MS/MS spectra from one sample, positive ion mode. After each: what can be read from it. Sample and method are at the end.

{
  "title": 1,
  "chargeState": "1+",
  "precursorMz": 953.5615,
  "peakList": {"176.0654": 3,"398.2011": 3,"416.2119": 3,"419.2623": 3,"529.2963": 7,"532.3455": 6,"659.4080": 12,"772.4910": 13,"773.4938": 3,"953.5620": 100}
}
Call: Unassigned. RT = 5.1 min

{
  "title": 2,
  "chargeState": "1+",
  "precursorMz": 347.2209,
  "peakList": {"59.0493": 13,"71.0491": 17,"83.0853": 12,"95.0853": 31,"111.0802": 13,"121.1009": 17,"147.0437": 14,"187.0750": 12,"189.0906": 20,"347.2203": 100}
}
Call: Likely formula C21H30O4 ([M+H]+, ion C21H31O4+). RT = 5.0 min.
Assigned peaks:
- 59.0493 C3H7O+
- 71.0491 C4H7O+
- 83.0853 C6H11+
- 95.0853 C7H11+
- 111.0802 C7H11O+
- 147.0437 C9H7O2+
- 187.0750 C12H11O2+
- 189.0906 C12H13O2+
- 347.2203 precursor

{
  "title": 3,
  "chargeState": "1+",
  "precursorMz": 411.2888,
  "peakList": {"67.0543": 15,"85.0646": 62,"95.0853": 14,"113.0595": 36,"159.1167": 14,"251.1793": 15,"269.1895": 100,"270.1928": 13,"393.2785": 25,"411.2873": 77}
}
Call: Ion formula C27H39O3+; adduct and structure open. RT = 5.0 min.
Assigned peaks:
- 67.0543 C5H7+
- 85.0646 C5H9O+
- 95.0853 C7H11+
- 113.0595 C6H9O2+
- 159.1167 C12H15+
- 251.1793 C19H23+
- 269.1895 C19H25O+
- 393.2785 C27H37O2+
- 411.2873 precursor

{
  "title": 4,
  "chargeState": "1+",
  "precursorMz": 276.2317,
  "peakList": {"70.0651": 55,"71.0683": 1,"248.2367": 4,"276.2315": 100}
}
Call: Ion formula C18H30NO+; adduct and structure open. RT = 5.1 min.
Assigned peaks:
- 70.0651 C4H8N+
- 248.2367 C17H30N+
- 276.2315 precursor

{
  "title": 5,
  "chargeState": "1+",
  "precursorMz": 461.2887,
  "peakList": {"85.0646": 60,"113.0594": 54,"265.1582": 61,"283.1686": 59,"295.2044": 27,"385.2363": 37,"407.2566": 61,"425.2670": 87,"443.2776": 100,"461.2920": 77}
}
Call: Unknown. RT = 5.1 min

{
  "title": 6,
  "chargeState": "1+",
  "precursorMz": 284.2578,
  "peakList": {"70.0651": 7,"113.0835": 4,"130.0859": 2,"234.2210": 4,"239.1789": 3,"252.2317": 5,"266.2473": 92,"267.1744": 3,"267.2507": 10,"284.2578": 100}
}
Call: Likely formula C17H33NO2 ([M+H]+, ion C17H34NO2+). RT = 5.0 min.
Assigned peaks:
- 70.0651 C4H8N+
- 234.2210 C16H28N+
- 252.2317 C16H30NO+
- 266.2473 C17H32NO+
- 284.2578 precursor

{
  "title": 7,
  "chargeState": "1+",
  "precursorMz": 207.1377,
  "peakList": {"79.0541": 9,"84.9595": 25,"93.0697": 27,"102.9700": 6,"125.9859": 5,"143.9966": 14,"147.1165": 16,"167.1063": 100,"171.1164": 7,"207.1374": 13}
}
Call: Ion formula C13H19O2+; adduct and structure open. RT = 5.1 min.
Assigned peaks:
- 79.0541 C6H7+
- 93.0697 C7H9+
- 147.1165 C11H15+
- 167.1063 C10H15O2+
- 171.1164 C13H15+
- 207.1374 precursor

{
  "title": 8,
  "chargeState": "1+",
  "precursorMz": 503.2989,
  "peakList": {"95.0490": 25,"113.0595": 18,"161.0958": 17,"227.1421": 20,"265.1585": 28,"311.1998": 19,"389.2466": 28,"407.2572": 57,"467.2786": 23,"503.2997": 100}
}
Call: Ion formula C29H43O7+; adduct and structure open. RT = 5.1 min.
Assigned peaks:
- 95.0490 C6H7O+
- 113.0595 C6H9O2+
- 161.0958 C11H13O+
- 227.1421 C16H19O+
- 265.1585 C19H21O+
- 311.1998 C21H27O2+
- 389.2466 C27H33O2+
- 407.2572 C27H35O3+
- 467.2786 C29H39O5+
- 503.2997 precursor

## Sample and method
Sample origin: Alternaria
Instrument: Q Exactive
Study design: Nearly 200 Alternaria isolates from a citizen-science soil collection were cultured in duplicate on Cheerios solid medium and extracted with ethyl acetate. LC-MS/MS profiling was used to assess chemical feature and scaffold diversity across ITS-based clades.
Material: fungal culture extract
Time: 3 weeks
Method: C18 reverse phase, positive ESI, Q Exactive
Extract: ethyl acetate
Study: Chemical and Genetic Fungal Diversity
Keywords: LCMS, ALTERNARIA
MassIVE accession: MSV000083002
